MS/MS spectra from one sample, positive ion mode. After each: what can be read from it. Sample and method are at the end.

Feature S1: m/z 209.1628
209.1632/100 <C12H21N2O+ (precursor)>
152.1059/71 <C9H14NO+ (loss of C3H7N)>
192.1367/12 <C12H18NO+ (loss of NH3)>
151.1219/5 <C9H15N2+ (loss of C3H6O)>
191.1528/3
149.1063/2
191.1147/1
167.1162/1
110.0958/1
111.0908/1
Call: Likely formula C12H20N2O ([M+H]+, ion C12H21N2O+). Confidence 0.88. RT = 76.4 min

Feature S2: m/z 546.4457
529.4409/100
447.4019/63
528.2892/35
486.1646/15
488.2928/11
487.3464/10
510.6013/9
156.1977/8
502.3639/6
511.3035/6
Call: Not annotated. RT = 84.8 min

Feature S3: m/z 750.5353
387.2865/100 <C25H39O3+>
184.0719/45 <C5H15NO4P+>
364.2587/21 <C18H39NO4P+>
361.2712/19 <C23H37O3+>
626.5793/15
386.2741/8
266.2823/8 <C18H36N+>
185.0754/7
390.2734/6 <C20H41NO4P+>
119.0847/5 <C9H11+>
Call: Ion formula C43H77NO7P+; adduct and structure open. Class: Glycerophospholipids. Confidence 1.00. RT = 80.4 min

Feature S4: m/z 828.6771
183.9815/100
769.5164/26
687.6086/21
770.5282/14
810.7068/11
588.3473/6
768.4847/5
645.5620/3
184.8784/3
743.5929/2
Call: No annotation. RT = 80.4 min

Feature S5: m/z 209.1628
209.1631/100 <C12H21N2O+ (precursor)>
152.1058/59 <C9H14NO+ (loss of C3H7N)>
192.1367/10 <C12H18NO+ (loss of NH3)>
151.1218/3 <C9H15N2+ (loss of C3H6O)>
191.1527/2
149.1060/1
191.1152/1
111.0907/1
167.1163/1
Call: Likely formula C12H20N2O ([M+H]+, ion C12H21N2O+). Confidence 0.88. RT = 78.9 min

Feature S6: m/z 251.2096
251.2104/100 <C15H27N2O+ (precursor)>
98.0959/15 <C6H12N+>
154.1216/13 <C9H16NO+ (loss of C6H11N)>
191.1527/13 <C12H19N2+ (loss of C3H8O)>
194.1528/8 <C12H20NO+ (loss of C3H7N)>
193.1317/7 <C11H17N2O+ (loss of C4H10)>
138.1268/3 <C9H16N+>
139.1232/3
193.1687/3 <C12H21N2+ (loss of C3H6O)>
153.1376/3 <C9H17N2+ (loss of C6H10O)>
Call: C15H27N2O+ fits the precursor and fragments; [M+H]+ of C15H26N2O. Structure not assigned. RT = 77.7 min

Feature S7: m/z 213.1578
153.1375/100 <C9H17N2+ (loss of C2H4O2)>
98.0958/42 <C6H12N+>
213.1578/30 <C11H21N2O2+ (precursor)>
112.1114/25 <C7H14N+>
113.1066/12 <C6H13N2+>
99.0798/12 <C6H11O+>
138.1267/11 <C9H16N+ (loss of C2H5NO2)>
96.0802/9 <C6H10N+>
141.1264/4 <C9H17O+ (loss of C2H4N2O)>
101.0954/4
Call: Ion formula C11H21N2O2+; adduct and structure open. Confidence 0.99. RT = 81.6 min

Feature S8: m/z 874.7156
184.0721/100 <C5H15NO4P+>
185.0757/20
575.4998/12
577.5144/10 <C37H69O4+>
601.5150/9
186.0763/7
124.9991/3
874.7092/2
603.5302/2
263.2350/1
Call: PC 42:0, C50H100NO8P, [M+H]+; phosphatidylcholine by its class-specific fragments. RT = 85.8 min

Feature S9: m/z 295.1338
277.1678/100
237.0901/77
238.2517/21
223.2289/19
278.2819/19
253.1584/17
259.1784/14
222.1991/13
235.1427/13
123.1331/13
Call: No annotation. RT = 83.0 min

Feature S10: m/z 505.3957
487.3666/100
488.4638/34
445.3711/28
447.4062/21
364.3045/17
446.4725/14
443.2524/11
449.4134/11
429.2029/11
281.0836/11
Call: Not annotated. RT = 80.0 min

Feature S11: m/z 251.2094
251.2103/100 <C15H27N2O+ (precursor)>
98.0958/12 <C6H12N+>
154.1214/11 <C9H16NO+ (loss of C6H11N)>
191.1526/9 <C12H19N2+ (loss of C3H8O)>
194.1525/7 <C12H20NO+ (loss of C3H7N)>
193.1316/6 <C11H17N2O+ (loss of C4H10)>
138.1267/3 <C9H16N+>
193.1687/3 <C12H21N2+ (loss of C3H6O)>
194.1724/3
139.1276/2
Call: Formula C15H26N2O ([M+H]+), rings plus double bonds: 4. No structure assigned. RT = 85.6 min

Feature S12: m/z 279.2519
164.1422/100 <C11H18N+>
124.1113/97 <C8H14N+>
138.1268/48 <C9H16N+>
139.1221/41 <C8H15N2+>
150.1267/40 <C10H16N+>
153.1375/39 <C9H17N2+>
236.2105/36 <C14H26N3+ (loss of C2H5N)>
222.1951/32 <C13H24N3+ (loss of C3H7N)>
179.1531/29 <C11H19N2+>
207.1840/28 <C13H23N2+ (loss of C3H8N2)>
Call: Likely formula C16H30N4 ([M+H]+, ion C16H31N4+). Confidence 0.74. RT = 87.2 min

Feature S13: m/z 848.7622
575.5013/100 <C37H67O4+>
551.5309/45
549.4861/28 <C35H65O4+>
577.5944/25
831.7988/12
603.5777/9
830.7773/4
576.4066/4
313.2404/2
813.7402/2
Call: Tentative composition C53H102NO6+. RT = 76.5 min

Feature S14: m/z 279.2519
164.1421/100 <C11H18N+>
279.2539/88 <C16H31N4+ (precursor)>
124.1113/84 <C8H14N+>
236.2103/82 <C14H26N3+ (loss of C2H5N)>
222.1949/58 <C13H24N3+ (loss of C3H7N)>
207.1839/58 <C13H23N2+ (loss of C3H8N2)>
138.1268/41 <C9H16N+>
150.1266/38 <C10H16N+>
139.1220/32 <C8H15N2+>
153.1375/28 <C9H17N2+>
Call: Likely formula C16H30N4 ([M+H]+, ion C16H31N4+). Confidence 0.74. RT = 79.4 min

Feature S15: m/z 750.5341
387.2867/100 <C25H39O3+>
184.0720/65 <C5H15NO4P+>
364.2589/20 <C18H39NO4P+>
361.2717/18 <C23H37O3+>
266.2819/10 <C18H36N+>
185.0756/9
626.5803/8
386.2747/8
390.2739/7 <C20H41NO4P+>
119.0851/6 <C9H11+>
Call: Ion formula C43H77NO7P+; adduct and structure open. Class: Glycerophospholipids. Confidence 1.00. RT = 77.9 min

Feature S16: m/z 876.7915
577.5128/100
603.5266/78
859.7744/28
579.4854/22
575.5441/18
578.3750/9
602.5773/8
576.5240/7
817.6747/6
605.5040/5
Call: Level 3: TG 52:2 | C55H102O6 | [M+NH4]+. Sum composition; the individual chains are not resolved. RT = 82.4 min

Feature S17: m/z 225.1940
225.1943/100 <C13H25N2O+ (precursor)>
168.1371/40 <C10H18NO+ (loss of C3H7N)>
182.1525/36 <C11H20NO+ (loss of C2H5N)>
208.1680/20 <C13H22NO+ (loss of NH3)>
125.0952/20 <C8H13O+>
124.1113/18 <C8H14N+>
207.1839/16 <C13H23N2+ (loss of H2O)>
164.1421/9 <C11H18N+ (loss of C2H7NO)>
139.1108/7 <C9H15O+ (loss of C4H10N2)>
150.1267/5 <C10H16N+ (loss of C3H9NO)>
Call: Likely formula C13H24N2O ([M+H]+, ion C13H25N2O+). Confidence 0.79. RT = 75.9 min

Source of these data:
Sample origin: Mus musculus
Sample metadata: method: LC-MS/MS lipidomics, HSS T3 column, Velos Orbitrap, positive mode; strain: C57BL/6J; material: lung
Project: Lipidomics reveals dramatic lipid compositional changes in the maturing postnatal lung
